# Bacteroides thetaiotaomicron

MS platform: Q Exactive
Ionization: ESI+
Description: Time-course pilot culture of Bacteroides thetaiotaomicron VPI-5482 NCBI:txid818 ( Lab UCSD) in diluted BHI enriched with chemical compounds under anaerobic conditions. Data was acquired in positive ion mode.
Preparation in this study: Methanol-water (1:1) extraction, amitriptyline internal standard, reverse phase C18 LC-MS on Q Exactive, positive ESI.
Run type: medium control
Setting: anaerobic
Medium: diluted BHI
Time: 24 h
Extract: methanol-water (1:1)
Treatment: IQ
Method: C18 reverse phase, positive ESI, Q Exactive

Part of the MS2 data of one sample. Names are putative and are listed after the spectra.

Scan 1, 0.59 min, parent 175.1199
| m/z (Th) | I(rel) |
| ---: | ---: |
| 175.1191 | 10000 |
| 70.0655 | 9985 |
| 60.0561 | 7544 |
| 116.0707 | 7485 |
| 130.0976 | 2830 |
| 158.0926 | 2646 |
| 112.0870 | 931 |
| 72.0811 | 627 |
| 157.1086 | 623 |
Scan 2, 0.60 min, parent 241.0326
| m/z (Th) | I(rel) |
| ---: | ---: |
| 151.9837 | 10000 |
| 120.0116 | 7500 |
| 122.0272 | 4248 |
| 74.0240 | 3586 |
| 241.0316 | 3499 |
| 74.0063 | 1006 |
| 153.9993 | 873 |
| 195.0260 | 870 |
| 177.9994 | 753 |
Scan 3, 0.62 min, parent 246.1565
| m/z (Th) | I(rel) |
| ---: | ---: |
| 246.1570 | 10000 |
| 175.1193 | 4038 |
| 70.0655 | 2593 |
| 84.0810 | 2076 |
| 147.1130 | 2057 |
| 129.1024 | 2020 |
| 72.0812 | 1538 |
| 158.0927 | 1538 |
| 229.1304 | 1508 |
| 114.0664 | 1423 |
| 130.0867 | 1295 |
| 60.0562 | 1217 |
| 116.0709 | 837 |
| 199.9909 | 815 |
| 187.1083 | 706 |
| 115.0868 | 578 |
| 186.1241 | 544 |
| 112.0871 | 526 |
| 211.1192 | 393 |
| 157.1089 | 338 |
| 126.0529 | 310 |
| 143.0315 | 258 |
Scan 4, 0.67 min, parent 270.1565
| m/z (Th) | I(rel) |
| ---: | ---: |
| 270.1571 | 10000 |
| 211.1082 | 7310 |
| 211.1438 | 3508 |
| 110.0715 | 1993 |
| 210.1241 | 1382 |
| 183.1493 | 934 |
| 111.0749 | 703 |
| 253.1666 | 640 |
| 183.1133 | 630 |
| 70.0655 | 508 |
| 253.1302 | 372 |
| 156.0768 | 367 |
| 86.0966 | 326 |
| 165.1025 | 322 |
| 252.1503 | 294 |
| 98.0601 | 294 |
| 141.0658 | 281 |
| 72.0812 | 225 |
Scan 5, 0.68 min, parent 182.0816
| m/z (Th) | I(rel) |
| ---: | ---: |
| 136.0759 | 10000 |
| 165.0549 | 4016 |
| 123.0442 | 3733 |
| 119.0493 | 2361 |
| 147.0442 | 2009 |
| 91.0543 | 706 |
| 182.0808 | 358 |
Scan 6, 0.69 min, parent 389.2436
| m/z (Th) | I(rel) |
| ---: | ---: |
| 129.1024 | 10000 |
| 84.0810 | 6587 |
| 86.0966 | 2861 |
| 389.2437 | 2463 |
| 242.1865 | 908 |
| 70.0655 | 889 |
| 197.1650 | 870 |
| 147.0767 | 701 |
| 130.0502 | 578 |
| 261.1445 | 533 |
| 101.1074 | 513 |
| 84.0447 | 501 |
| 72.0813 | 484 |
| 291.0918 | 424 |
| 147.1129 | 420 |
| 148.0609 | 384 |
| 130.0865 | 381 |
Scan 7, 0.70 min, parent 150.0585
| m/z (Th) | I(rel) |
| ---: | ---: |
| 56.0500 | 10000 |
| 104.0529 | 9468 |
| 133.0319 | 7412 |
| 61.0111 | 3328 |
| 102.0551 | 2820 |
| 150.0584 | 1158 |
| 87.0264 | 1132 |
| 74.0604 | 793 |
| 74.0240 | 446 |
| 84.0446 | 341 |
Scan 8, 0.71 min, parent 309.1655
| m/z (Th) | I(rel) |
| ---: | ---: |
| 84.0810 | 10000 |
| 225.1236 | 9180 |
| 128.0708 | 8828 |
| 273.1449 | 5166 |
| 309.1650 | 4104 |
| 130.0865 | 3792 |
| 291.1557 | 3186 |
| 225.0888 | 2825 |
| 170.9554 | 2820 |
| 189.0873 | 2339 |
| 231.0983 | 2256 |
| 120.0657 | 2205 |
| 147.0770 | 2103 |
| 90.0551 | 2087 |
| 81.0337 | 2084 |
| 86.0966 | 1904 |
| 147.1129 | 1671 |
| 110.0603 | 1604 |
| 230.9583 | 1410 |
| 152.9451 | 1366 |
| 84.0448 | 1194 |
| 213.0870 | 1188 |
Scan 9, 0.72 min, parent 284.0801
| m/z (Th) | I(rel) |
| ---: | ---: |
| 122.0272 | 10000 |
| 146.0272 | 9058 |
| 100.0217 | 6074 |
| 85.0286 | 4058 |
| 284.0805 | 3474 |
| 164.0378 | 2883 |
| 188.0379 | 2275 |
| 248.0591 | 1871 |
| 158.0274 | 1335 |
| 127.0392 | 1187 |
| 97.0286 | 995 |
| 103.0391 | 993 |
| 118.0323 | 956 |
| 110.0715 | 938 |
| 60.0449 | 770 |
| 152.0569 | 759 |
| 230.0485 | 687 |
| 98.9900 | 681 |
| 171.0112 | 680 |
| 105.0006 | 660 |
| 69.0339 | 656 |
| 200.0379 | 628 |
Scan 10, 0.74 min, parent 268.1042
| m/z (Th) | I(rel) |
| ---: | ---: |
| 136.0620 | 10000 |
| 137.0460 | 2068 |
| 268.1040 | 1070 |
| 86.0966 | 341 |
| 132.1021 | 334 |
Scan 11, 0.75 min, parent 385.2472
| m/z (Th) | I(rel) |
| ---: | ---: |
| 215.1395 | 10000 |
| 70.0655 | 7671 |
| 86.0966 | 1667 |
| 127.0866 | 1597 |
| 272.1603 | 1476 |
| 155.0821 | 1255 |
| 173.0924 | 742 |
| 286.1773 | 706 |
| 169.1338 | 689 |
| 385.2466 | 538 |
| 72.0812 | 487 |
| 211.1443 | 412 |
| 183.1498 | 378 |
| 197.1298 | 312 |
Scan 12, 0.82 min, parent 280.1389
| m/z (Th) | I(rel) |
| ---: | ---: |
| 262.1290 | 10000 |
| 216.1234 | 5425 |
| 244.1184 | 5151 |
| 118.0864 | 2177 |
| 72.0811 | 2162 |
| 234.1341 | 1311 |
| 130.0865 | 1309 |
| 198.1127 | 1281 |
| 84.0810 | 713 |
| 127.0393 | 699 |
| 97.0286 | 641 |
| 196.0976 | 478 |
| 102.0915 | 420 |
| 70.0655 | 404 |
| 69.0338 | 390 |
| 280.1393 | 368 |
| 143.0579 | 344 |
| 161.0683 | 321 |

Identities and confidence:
1 (175.1199): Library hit: Arginine; C6H14N4O2; [M+H]+; N=C(N)NCCCC(N)C(=O)O. Possibly an in-source product of 3.
Peak assignments: 175.1191: C6H15N4O2+ (precursor) | 158.0926: C6H12N3O2+ loss of NH3 | 157.1086: C6H13N4O+ loss of H2O | 130.0976: C5H12N3O+ loss of CH3NO | 116.0707: C5H10NO2+ from *CCCC(N)C(=O)O | 112.0870: C5H10N3+ loss of CH5NO2 | 72.0811: C4H10N+ | 70.0655: C4H8N+
2 (241.0326): C6H12N2O4S2, seen as [M+H]+. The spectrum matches Cystine, NC(CSSCC(N)C(=O)O)C(=O)O (MSI level 2).
Peak assignments: 241.0316: C6H13N2O4S2+ (precursor) | 195.0260: C5H11N2O2S2+ loss of CH2O2 | 177.9994: C5H8NO2S2+ loss of CH5NO2 | 153.9993: C3H8NO2S2+ loss of C3H5NO2 | 151.9837: C3H6NO2S2+ loss of C3H7NO2 | 122.0272: C3H8NO2S+ | 120.0116: C3H6NO2S+ | 74.0240: C2H4NO2+ | 74.0063: C2H4NS+
3 (246.1565): Level 3: related to the [M+H]+ ion of 2-(2-amino-5-carbamimidamidopentanamido)-3-methylpentanoic acid, CCC(C)C(NC(=O)C(N)CCCN=C(N)N)C(=O)O, with -C3H6 (-42.0470 Da). So [M+H]+ of C9H19N5O3. Treat the relationship as a lead only.
Peak assignments: 246.1570: C9H20N5O3+ (precursor) | 229.1304: C9H17N4O3+ loss of NH3 | 211.1192: C9H15N4O2+ loss of H2O + NH3 | 187.1083: C8H15N2O3+ loss of CH5N3 | 186.1241: C8H16N3O2+ loss of CH4N2O | 175.1193: C6H15N4O2+ loss of C3H5NO | 158.0927: C6H12N3O2+ loss of C3H8N2O | 157.1089: C6H13N4O+ loss of C3H7NO2 | 129.1024: C6H13N2O+ | 116.0709: C5H10NO2+ | 115.0868: C5H11N2O+ | 114.0664: C4H8N3O+ | 112.0871: C5H10N3+ | 84.0810: C5H10N+ | 72.0812: C4H10N+ | 70.0655: C4H8N+
4 (270.1565): C11H20N5O3+; most likely C11H19N5O3 as [M+H]+. No structure assigned. Likely class: Carboxylic acids and derivatives. Estimated probability 0.95.
Possible structures for C11H19N5O3 [M+H]+ (probability): N=C(N)NCCCC1NC(=O)C2CC(O)CN2C1=O (in silico) (17%) | not listed (83%)
Peak assignments: 270.1571: C11H20N5O3+ (precursor) | 253.1302: C11H17N4O3+ loss of NH3 | 211.1082: C10H15N2O3+ loss of CH5N3 | 210.1241: C10H16N3O2+ loss of CH4N2O | 183.1493: C10H19N2O+ loss of CHN3O2 | 183.1133: C9H15N2O2+ loss of C2H5N3O | 165.1025: C9H13N2O+ | 156.0768: C6H10N3O2+ | 110.0715: C5H8N3+ | 98.0601: C5H8NO+ | 86.0966: C5H12N+ | 70.0655: C4H8N+
5 (182.0816): Putatively Tyrosine (C9H11NO3, [M+H]+): c1cc(CC(N)C(=O)O)ccc1O.
Peak assignments: 182.0808: C9H12NO3+ (precursor) | 165.0549: C9H9O3+ loss of NH3 | 147.0442: C9H7O2+ loss of H2O + NH3 | 136.0759: C8H10NO+ loss of CH2O2 | 123.0442: C7H7O2+ loss of C2H5NO | 119.0493: C8H7O+ loss of CH5NO2 | 91.0543: C7H7+ loss of C2H5NO3
6 (389.2436): Best formula C22H32N2O4 as [M+H]+; not identified further.
Peak assignments: 389.2437: C22H33N2O4+ (precursor) | 197.1650: C11H21N2O+ | 147.1129: C6H15N2O2+ | 147.0767: C5H11N2O3+ | 130.0502: C5H8NO3+ | 129.1024: C6H13N2O+ | 101.1074: C5H13N2+ | 86.0966: C5H12N+ | 84.0810: C5H10N+ | 84.0447: C4H6NO+ | 72.0813: C4H10N+ | 70.0655: C4H8N+
7 (150.0585): Methionine, C5H11NO2S, [M+H]+, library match (level 2). SMILES CSCCC(N)C(=O)O.
Peak assignments: 150.0584: C5H12NO2S+ (precursor) | 133.0319: C5H9O2S+ loss of NH3 | 104.0529: C4H10NS+ loss of CH2O2 | 102.0551: C4H8NO2+ loss of CH4S | 87.0264: C4H7S+ loss of CH5NO2 | 84.0446: C4H6NO+ loss of CH6OS | 74.0604: C3H8NO+ loss of C2H4OS | 74.0240: C2H4NO2+ loss of C3H8S | 61.0111: C2H5S+ loss of C3H7NO2 | 56.0500: C3H6N+ loss of C2H6O2S
8 (309.1655): Formula C12H24N2O7, ion [M+H]+. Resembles fructosyl-lysine (NC(CCCCNCC(=O)C(O)C(O)C(O)CO)C(=O)O) but not peak for peak; possibly an isomer.
Peak assignments: 309.1650: C12H25N2O7+ (precursor) | 291.1557: C12H23N2O6+ loss of H2O | 273.1449: C12H21N2O5+ loss of 2 H2O | 225.1236: C11H17N2O3+ loss of CH8O4 | 147.1129: C6H15N2O2+ | 147.0770: C5H11N2O3+ | 130.0865: C6H12NO2+ | 128.0708: C6H10NO2+ | 110.0603: C6H8NO+ | 84.0810: C5H10N+ | 81.0337: C5H5O+
9 (284.0801): C9H18NO7S+; most likely C9H17NO7S as [M+H]+. No structure assigned. Estimated probability 0.96.
Possible structures for C9H17NO7S [M+H]+ (probability): O=C(O)C1CSC(C(O)C(O)C(O)C(O)CO)N1 (16%) | O=C(O)C(CS)NC1OC(CO)C(O)C(O)C1O (4%) | O=CC(NC(CS)C(=O)O)C(O)C(O)C(O)CO (4%) | not listed (76%)
Peak assignments: 284.0805: C9H18NO7S+ (precursor) | 248.0591: C9H14NO5S+ loss of 2 H2O | 230.0485: C9H12NO4S+ loss of 3 H2O | 200.0379: C8H10NO3S+ loss of CH8O4 | 188.0379: C7H10NO3S+ loss of C2H8O4 | 171.0112: C7H7O3S+ | 164.0378: C5H10NO3S+ | 158.0274: C6H8NO2S+ | 146.0272: C5H8NO2S+ | 127.0392: C6H7O3+ | 122.0272: C3H8NO2S+ | 118.0323: C4H8NOS+ | 105.0006: C3H5O2S+ | 103.0391: C4H7O3+ | 100.0217: C4H6NS+ | 98.9900: C4H3OS+ | 97.0286: C5H5O2+ | 85.0286: C4H5O2+ | 69.0339: C4H5O+ | 60.0449: C2H6NO+
10 (268.1042): C10H14N5O4+; most likely C10H13N5O4 as [M+H]+. No structure assigned. Estimated probability 0.98.
Possible structures for C10H13N5O4 [M+H]+ (probability): Adenosine, Nc1ncnc2c1ncn2C1OC(CO)C(O)C1O (28%) | not listed (72%)
Peak assignments: 268.1040: C10H14N5O4+ (precursor) | 137.0460: C5H5N4O+ | 136.0620: C5H6N5+
11 (385.2472): C18H33N4O5+; most likely C18H32N4O5 as [M+H]+. No structure assigned.
Possible structures for C18H32N4O5 [M+H]+ (probability): CC(C)CC(N)C(=O)NCC(=O)N1CCCC1C(=O)NC(C(=O)O)C(C)C (in silico) (11%) | CCC(C)C(N)C(=O)NCC(=O)N1CCCC1C(=O)NC(C(=O)O)C(C)C (in silico) (9%) | not listed (80%)
Peak assignments: 385.2466: C18H33N4O5+ (precursor) | 286.1773: C13H24N3O4+ loss of C5H9NO | 272.1603: C12H22N3O4+ | 215.1395: C10H19N2O3+ | 211.1443: C11H19N2O2+ | 173.0924: C7H13N2O3+ | 169.1338: C9H17N2O+ | 155.0821: C7H11N2O2+ | 127.0866: C6H11N2O+ | 86.0966: C5H12N+ | 72.0812: C4H10N+ | 70.0655: C4H8N+
12 (280.1389): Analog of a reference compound (CC(C)(C)C(N)C(=O)OCC(=O)C(O)C(O)C(O)CO); mass difference -14.0157, -CH2. Ion C11H22NO7+, neutral C11H21NO7. Most simply one CH2 fewer (demethylated form or lower homolog), position undetermined. Treat the relationship as a lead only.
Peak assignments: 280.1393: C11H22NO7+ (precursor) | 262.1290: C11H20NO6+ loss of H2O | 244.1184: C11H18NO5+ loss of 2 H2O | 234.1341: C10H20NO5+ loss of CH2O2 | 216.1234: C10H18NO4+ loss of CH2O2 + H2O | 198.1127: C10H16NO3+ loss of CH6O4 | 196.0976: C10H14NO3+ loss of CH8O4 | 130.0865: C6H12NO2+ | 118.0864: C5H12NO2+ | 102.0915: C5H12NO+ | 97.0286: C5H5O2+ | 84.0810: C5H10N+ | 72.0811: C4H10N+ | 70.0655: C4H8N+
